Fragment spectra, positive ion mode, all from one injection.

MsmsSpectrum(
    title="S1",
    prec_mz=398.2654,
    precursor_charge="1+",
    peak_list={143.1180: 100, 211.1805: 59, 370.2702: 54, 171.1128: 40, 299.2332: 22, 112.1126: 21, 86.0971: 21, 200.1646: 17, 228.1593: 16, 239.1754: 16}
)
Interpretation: C20H36N3O5+; most likely C20H35N3O5 as [M+H]+. No structure assigned. Likely class: Peptidomimetics. (p = 0.99). Eluted at 322 s.
Assigned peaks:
370.2702 = C19H36N3O4+ (CO lost)
299.2332 = C16H31N2O3+ (C4H5NO2 lost)
239.1754 = C13H23N2O2+
228.1593 = C12H22NO3+
211.1805 = C12H23N2O+
200.1646 = C11H22NO2+
171.1128 = C8H15N2O2+
143.1180 = C7H15N2O+
112.1126 = C7H14N+
86.0971 = C5H12N+

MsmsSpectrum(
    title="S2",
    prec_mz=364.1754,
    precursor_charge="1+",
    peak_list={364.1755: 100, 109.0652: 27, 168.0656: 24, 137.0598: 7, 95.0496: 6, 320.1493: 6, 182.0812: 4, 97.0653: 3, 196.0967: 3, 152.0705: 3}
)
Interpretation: C19H26NO6+; most likely C19H25NO6 as [M+H]+. No structure assigned. (p = 0.81). Eluted at 323 s.
Assigned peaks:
364.1755 = C19H26NO6+ (precursor)
320.1493 = C17H22NO5+ (C2H4O lost)
196.0967 = C10H14NO3+
182.0812 = C9H12NO3+
168.0656 = C8H10NO3+
152.0705 = C8H10NO2+
137.0598 = C8H9O2+
109.0652 = C7H9O+
97.0653 = C6H9O+
95.0496 = C6H7O+

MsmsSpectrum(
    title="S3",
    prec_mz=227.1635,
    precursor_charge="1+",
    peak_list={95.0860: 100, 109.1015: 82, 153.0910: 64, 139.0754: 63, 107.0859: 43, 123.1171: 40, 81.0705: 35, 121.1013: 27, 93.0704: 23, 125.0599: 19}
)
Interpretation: C13H23O3+; most likely C13H22O3 as [M+H]+. No structure assigned. (p = 0.93). Eluted at 323 s.
Assigned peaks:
153.0910 = C9H13O2+ (C4H10O lost)
139.0754 = C8H11O2+ (C5H12O lost)
125.0599 = C7H9O2+
123.1171 = C9H15+
121.1013 = C9H13+
109.1015 = C8H13+
107.0859 = C8H11+
95.0860 = C7H11+
93.0704 = C7H9+
81.0705 = C6H9+

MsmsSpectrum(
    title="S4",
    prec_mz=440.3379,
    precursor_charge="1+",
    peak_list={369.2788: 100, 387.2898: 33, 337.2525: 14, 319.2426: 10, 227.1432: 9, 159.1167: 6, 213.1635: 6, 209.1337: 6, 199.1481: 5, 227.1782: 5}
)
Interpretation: Formula C25H42O5, ion [M+NH4]+. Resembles Cholic Acid, Methyl Ester (COC(=O)CCC(C)C1CCC2C3C(O)CC4CC(O)CCC4(C)C3CC(O)C12C) but not peak for peak; possibly an isomer. Class: Lipids and lipid-like molecules > Steroids and steroid derivatives. Eluted at 331 s.
Assigned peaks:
387.2898 = C25H39O3+ (2 H2O + NH3 lost)
369.2788 = C25H37O2+ (H9NO3 lost)
337.2525 = C24H33O+
213.1635 = C16H21+
209.1337 = C16H17+
199.1481 = C15H19+
159.1167 = C12H15+

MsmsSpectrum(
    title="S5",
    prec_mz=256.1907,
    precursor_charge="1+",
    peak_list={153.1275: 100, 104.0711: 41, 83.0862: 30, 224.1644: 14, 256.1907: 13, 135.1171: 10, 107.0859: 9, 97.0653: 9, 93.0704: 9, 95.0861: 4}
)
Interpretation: C14H26NO3+; most likely C14H25NO3 as [M+H]+. No structure assigned. Likely class: Carboxylic acids and derivatives. (p = 0.92). Eluted at 338 s.
Ranked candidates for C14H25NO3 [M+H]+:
CCCCCCCC=CC(=O)NC(C)C(=O)OC (in silico), p=0.15
other, p=0.85
Assigned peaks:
256.1907 = C14H26NO3+ (precursor)
224.1644 = C13H22NO2+ (CH4O lost)
153.1275 = C10H17O+
135.1171 = C10H15+
107.0859 = C8H11+
104.0711 = C4H10NO2+
97.0653 = C6H9O+
95.0861 = C7H11+
93.0704 = C7H9+
83.0862 = C6H11+

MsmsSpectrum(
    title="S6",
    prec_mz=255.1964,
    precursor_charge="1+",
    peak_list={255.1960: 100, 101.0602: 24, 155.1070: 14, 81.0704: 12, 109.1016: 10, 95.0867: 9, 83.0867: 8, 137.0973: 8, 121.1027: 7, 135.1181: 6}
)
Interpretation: Ion formula probably C15H27O3+. (p = 0.80). Eluted at 340 s.
Assigned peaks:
255.1960 = C15H27O3+ (precursor)
155.1070 = C9H15O2+
137.0973 = C9H13O+
135.1181 = C10H15+
109.1016 = C8H13+
101.0602 = C5H9O2+
95.0867 = C7H11+
83.0867 = C6H11+
81.0704 = C6H9+

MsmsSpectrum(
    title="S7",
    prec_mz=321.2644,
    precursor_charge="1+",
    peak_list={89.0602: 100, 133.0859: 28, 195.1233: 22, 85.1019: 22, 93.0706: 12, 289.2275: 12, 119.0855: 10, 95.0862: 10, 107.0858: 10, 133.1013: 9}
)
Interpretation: C17H37O5+; most likely C17H36O5 as [M+H]+. No structure assigned. Likely class: Organooxygen compounds. (p = 0.95). Eluted at 340 s.
Ranked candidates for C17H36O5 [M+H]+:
2-[2-[2-(2-nonoxyethoxy)ethoxy]ethoxy]ethanol, CCCCCCCCCOCCOCCOCCOCCO, p=0.17
other, p=0.83
Assigned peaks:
195.1233 = C8H19O5+
133.1013 = C10H13+
119.0855 = C9H11+
107.0858 = C8H11+
95.0862 = C7H11+
93.0706 = C7H9+
85.1019 = C6H13+

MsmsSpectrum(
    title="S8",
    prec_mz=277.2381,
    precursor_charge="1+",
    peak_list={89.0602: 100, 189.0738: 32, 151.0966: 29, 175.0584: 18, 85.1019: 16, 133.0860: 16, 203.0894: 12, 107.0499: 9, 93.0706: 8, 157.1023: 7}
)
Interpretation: C15H33O4+; most likely C15H32O4 as [M+H]+. No structure assigned. (p = 0.97). Eluted at 340 s.
Ranked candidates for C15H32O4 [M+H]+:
2-[2-(2-nonoxyethoxy)ethoxy]ethanol, CCCCCCCCCOCCOCCOCCO, p=0.16
other, p=0.84
Assigned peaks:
151.0966 = C6H15O4+
93.0706 = C7H9+
85.1019 = C6H13+

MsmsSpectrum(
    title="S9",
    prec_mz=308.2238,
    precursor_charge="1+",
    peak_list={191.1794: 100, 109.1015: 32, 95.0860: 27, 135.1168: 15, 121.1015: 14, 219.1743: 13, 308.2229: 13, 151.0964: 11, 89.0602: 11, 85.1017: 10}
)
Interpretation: Composition C18H30NO3+; not identified further. (p = 0.99). Eluted at 346 s.
Assigned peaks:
308.2229 = C18H30NO3+ (precursor)
219.1743 = C15H23O+ (C3H7NO2 lost)
191.1794 = C14H23+
135.1168 = C10H15+
121.1015 = C9H13+
109.1015 = C8H13+
95.0860 = C7H11+
85.1017 = C6H13+

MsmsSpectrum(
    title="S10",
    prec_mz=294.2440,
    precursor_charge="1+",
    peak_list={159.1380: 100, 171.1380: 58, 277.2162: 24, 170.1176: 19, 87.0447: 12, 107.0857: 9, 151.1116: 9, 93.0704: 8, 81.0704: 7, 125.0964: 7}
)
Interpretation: Composition C18H32NO2+; not identified further. (p = 0.99). Eluted at 349 s.
Assigned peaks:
277.2162 = C18H29O2+ (NH3 lost)
171.1380 = C10H19O2+
170.1176 = C9H16NO2+
159.1380 = C9H19O2+
151.1116 = C10H15O+
125.0964 = C8H13O+
107.0857 = C8H11+
93.0704 = C7H9+
87.0447 = C4H7O2+
81.0704 = C6H9+

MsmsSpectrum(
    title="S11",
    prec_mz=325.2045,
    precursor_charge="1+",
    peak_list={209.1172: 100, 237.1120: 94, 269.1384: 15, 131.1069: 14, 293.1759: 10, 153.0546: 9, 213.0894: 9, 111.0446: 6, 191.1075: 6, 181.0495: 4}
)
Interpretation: Unknown. Eluted at 353 s.

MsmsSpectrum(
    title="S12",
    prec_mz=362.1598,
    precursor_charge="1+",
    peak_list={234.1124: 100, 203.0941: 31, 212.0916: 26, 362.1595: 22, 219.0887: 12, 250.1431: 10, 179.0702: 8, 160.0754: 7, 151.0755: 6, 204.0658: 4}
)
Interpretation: C19H24NO6+; most likely C19H23NO6 as [M+H]+. No structure assigned. (p = 0.86). Eluted at 353 s.
Assigned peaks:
362.1595 = C19H24NO6+ (precursor)
234.1124 = C13H16NO3+
219.0887 = C12H13NO3+•
212.0916 = C10H14NO4+
204.0658 = C11H10NO3+
203.0941 = C12H13NO2+•
179.0702 = C10H11O3+
160.0754 = C10H10NO+
151.0755 = C9H11O2+

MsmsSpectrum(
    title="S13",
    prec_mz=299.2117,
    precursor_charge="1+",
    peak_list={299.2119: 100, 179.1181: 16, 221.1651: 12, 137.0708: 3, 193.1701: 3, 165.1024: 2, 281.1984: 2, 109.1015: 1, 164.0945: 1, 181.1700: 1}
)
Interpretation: C19H27N2O+; most likely C19H26N2O as [M+H]+. No structure assigned. Likely class: Diazines. (p = 0.96). Eluted at 357 s.
Assigned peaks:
299.2119 = C19H27N2O+ (precursor)
221.1651 = C13H21N2O+ (C6H6 lost)
193.1701 = C12H21N2+
181.1700 = C11H21N2+
179.1181 = C10H15N2O+
165.1024 = C9H13N2O+
137.0708 = C7H9N2O+
109.1015 = C8H13+

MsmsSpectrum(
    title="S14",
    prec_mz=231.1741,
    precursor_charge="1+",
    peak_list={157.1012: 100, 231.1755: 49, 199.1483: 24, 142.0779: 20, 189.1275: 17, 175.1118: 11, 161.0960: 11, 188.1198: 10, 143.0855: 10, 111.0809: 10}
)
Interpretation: Composition C16H23O+; not identified further. (p = 1.00). Eluted at 364 s.
Assigned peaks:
231.1755 = C16H23O+ (precursor)
199.1483 = C15H19+ (CH4O lost)
189.1275 = C13H17O+ (C3H6 lost)
188.1198 = C13H16O+•
175.1118 = C12H15O+ (C4H8 lost)
161.0960 = C11H13O+ (C5H10 lost)
157.1012 = C12H13+ (C4H10O lost)
143.0855 = C11H11+ (C5H12O lost)
142.0779 = C11H10+•
111.0809 = C7H11O+

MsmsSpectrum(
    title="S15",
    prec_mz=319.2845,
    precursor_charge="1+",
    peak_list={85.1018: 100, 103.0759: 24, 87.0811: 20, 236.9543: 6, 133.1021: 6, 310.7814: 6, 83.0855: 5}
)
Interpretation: C18H39O4+; most likely C18H38O4 as [M+H]+. No structure assigned. (p = 0.88). Eluted at 435 s.
Assigned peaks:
133.1021 = C10H13+
103.0759 = C5H11O2+
87.0811 = C5H11O+
85.1018 = C6H13+
83.0855 = C6H11+

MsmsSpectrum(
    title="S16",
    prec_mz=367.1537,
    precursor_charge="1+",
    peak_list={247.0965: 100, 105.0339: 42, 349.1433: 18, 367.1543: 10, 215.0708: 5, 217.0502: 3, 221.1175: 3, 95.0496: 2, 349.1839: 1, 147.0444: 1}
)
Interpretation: Composition C22H23O5+; not identified further. (p = 1.00). Eluted at 441 s.
Assigned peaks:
367.1543 = C22H23O5+ (precursor)
349.1433 = C22H21O4+ (H2O lost)
247.0965 = C14H15O4+
215.0708 = C13H11O3+
105.0339 = C7H5O+

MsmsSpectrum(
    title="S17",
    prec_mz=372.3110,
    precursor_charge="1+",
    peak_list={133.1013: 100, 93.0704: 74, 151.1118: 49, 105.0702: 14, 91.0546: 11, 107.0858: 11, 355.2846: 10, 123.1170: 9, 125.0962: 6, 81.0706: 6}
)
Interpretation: Composition C21H42NO4+; not identified further. (p = 1.00). Eluted at 492 s.
Assigned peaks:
355.2846 = C21H39O4+ (NH3 lost)
151.1118 = C10H15O+
133.1013 = C10H13+
125.0962 = C8H13O+
123.1170 = C9H15+
107.0858 = C8H11+
105.0702 = C8H9+
93.0704 = C7H9+
91.0546 = C7H7+
81.0706 = C6H9+

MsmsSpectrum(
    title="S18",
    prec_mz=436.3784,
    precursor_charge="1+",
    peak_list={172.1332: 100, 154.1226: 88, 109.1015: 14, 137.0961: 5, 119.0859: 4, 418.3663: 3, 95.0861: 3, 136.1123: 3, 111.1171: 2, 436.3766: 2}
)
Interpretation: Level 3: related to FA 18:1 amide of gamma-aminobutyric acid, with +C5H8 (+68.0626 Da). Likely C27H49NO3, observed as [M+H]+. Treat the relationship as a lead only. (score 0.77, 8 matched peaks). Eluted at 557 s.
Assigned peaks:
436.3766 = C27H50NO3+ (precursor)
172.1332 = C9H18NO2+
154.1226 = C9H16NO+
137.0961 = C9H13O+
109.1015 = C8H13+
95.0861 = C7H11+

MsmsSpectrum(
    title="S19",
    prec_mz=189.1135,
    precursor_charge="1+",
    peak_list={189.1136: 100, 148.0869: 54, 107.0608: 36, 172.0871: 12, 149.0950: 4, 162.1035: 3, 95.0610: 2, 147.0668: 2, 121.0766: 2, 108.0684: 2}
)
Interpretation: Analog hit: a known compound | CCc1noc(C2CN=CNC2)n1 | [M+H-H2O]+ | delta +26.0157 | +C2H2. Ion formula C10H13N4+. Treat the relationship as a lead only. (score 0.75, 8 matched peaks). Eluted at 645 s.
Assigned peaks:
189.1136 = C10H13N4+ (precursor)
162.1035 = C9H12N3+ (HCN lost)
148.0869 = C8H10N3+ (C2H3N lost)
121.0766 = C7H9N2+ (C3H4N2 lost)
107.0608 = C6H7N2+ (C4H6N2 lost)
95.0610 = C5H7N2+ (C5H6N2 lost)

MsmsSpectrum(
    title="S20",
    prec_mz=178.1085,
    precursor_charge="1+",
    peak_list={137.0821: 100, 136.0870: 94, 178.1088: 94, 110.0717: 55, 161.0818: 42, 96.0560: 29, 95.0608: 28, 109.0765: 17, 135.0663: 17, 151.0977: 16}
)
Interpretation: Composition C8H12N5+; not identified further. (p = 1.00). Eluted at 648 s.
Assigned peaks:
178.1088 = C8H12N5+ (precursor)
161.0818 = C8H9N4+ (NH3 lost)
151.0977 = C7H11N4+ (HCN lost)
137.0821 = C6H9N4+ (C2H3N lost)
136.0870 = C7H10N3+ (CH2N2 lost)
135.0663 = C6H7N4+ (C2H5N lost)
110.0717 = C5H8N3+ (C3H4N2 lost)
109.0765 = C6H9N2+ (C2H3N3 lost)
96.0560 = C4H6N3+ (C4H6N2 lost)
95.0608 = C5H7N2+ (C3H5N3 lost)

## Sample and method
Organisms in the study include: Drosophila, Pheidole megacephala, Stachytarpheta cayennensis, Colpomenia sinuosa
MS platform: Q Exactive
Method: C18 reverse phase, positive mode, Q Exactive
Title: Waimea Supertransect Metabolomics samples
